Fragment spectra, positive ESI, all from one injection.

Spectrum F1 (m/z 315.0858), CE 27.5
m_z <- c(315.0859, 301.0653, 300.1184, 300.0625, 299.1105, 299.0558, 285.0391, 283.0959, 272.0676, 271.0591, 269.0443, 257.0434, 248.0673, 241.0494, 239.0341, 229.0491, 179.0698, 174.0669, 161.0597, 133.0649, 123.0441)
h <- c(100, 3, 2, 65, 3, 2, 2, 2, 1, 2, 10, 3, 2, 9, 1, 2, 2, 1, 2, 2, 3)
C17H15O6+; most likely C17H14O6 as [M+H]+. No structure assigned.

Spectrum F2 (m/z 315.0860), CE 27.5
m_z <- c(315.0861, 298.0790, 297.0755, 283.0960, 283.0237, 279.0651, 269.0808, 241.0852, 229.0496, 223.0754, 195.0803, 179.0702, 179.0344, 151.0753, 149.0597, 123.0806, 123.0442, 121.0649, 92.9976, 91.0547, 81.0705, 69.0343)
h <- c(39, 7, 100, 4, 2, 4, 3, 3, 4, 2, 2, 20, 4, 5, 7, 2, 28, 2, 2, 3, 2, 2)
C17H15O6+; most likely C17H14O6 as [M+H]+. No structure assigned.

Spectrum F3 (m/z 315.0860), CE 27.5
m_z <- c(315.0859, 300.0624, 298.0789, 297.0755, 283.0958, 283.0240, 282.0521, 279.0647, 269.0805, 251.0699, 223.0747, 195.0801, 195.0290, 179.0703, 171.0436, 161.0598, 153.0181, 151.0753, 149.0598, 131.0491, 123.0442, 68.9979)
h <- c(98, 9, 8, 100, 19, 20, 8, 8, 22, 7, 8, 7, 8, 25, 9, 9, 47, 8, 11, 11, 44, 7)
C17H15O6+; most likely C17H14O6 as [M+H]+. No structure assigned.

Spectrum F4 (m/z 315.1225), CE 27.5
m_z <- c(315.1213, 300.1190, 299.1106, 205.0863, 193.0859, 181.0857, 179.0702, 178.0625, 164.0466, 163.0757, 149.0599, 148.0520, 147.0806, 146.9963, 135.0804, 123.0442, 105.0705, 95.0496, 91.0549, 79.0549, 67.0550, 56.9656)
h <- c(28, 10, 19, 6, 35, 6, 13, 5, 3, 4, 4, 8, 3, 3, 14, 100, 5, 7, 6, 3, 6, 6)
C18H19O5+; most likely C18H18O5 as [M+H]+. No structure assigned.

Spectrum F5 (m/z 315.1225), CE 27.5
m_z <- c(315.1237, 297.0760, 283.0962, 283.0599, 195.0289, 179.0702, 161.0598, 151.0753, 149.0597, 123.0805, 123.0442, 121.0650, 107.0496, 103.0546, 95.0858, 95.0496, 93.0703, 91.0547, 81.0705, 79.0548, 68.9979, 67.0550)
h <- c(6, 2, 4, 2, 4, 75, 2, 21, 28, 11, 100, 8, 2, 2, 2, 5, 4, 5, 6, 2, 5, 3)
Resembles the [M+H]+ spectrum of Dalosirvat (O=C(CCC(=O)c1ccc2c(c1)OCCO2)c1ccccc1, m/z 297.1121); the precursor differs by +H2O. Ion formula C18H19O5+. The link is tentative. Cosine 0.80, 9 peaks.

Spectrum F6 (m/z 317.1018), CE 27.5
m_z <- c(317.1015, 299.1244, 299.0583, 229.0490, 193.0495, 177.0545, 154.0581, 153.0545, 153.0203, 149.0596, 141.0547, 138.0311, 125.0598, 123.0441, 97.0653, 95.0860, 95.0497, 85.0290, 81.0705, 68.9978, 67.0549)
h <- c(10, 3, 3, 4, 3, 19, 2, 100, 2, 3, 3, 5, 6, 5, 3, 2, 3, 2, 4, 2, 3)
C17H17O6+; most likely C17H16O6 as [M+H]+. No structure assigned. Class: Isoflavonoids.
Possible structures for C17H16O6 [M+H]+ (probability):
- Melilotocarpan D, COc1ccc2c(c1O)OC1c3ccc(OC)c(O)c3OCC21: 0.06
- COc1cc2c(cc1O)OCC1c3ccc(OC)c(O)c3OC21: 0.05
- other: 0.89

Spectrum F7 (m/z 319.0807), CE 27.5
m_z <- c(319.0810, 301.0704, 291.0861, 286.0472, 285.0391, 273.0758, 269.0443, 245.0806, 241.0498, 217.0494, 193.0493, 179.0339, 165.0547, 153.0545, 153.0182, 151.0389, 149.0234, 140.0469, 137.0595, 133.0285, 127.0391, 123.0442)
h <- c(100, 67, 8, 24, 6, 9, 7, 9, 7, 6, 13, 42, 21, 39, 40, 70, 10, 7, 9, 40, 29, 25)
C16H15O7+; most likely C16H14O7 as [M+H]+. No structure assigned.

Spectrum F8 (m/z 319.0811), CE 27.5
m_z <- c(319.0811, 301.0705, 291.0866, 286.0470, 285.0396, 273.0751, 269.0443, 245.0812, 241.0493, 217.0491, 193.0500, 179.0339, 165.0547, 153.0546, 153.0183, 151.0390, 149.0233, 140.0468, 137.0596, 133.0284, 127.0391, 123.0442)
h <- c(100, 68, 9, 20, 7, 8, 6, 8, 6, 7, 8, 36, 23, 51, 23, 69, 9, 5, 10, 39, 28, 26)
C16H15O7+; most likely C16H14O7 as [M+H]+. No structure assigned.

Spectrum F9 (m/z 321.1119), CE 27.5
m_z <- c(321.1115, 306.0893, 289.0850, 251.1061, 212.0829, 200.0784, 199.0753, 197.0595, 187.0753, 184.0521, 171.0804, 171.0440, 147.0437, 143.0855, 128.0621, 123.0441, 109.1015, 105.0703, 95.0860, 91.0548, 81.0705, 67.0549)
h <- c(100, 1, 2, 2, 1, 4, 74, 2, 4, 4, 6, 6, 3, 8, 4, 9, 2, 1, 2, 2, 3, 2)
Ion formula C20H17O4+; adduct and structure open.

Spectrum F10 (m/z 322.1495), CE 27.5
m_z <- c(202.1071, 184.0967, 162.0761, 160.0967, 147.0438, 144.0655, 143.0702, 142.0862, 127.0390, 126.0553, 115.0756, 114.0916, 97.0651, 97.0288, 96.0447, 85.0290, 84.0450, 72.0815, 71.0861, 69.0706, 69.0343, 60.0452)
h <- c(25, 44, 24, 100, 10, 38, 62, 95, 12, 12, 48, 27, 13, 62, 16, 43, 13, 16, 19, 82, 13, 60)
C13H24NO8+; most likely C13H23NO8 as [M+H]+. No structure assigned.

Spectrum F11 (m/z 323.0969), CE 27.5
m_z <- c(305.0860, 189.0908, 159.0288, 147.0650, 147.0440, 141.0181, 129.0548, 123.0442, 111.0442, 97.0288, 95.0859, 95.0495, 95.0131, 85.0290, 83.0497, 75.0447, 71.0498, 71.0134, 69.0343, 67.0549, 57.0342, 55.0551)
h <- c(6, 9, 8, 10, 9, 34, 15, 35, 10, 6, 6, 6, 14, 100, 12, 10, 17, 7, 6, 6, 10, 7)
Ion formula C12H19O10+; adduct and structure open.

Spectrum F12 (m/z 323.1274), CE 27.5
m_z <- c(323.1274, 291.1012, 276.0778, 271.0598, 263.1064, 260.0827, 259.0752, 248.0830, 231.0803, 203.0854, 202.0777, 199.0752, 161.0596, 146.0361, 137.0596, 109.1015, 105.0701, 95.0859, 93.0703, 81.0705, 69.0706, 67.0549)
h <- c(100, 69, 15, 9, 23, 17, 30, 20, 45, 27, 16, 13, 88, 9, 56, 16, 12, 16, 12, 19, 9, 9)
Ion formula C20H19O4+; adduct and structure open.

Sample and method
Study organism: Ormosia hosiei
Instrument: Q Exactive
Study: Reference metabolome of Ormosia hosiei, several tissues, redundant spectra removed
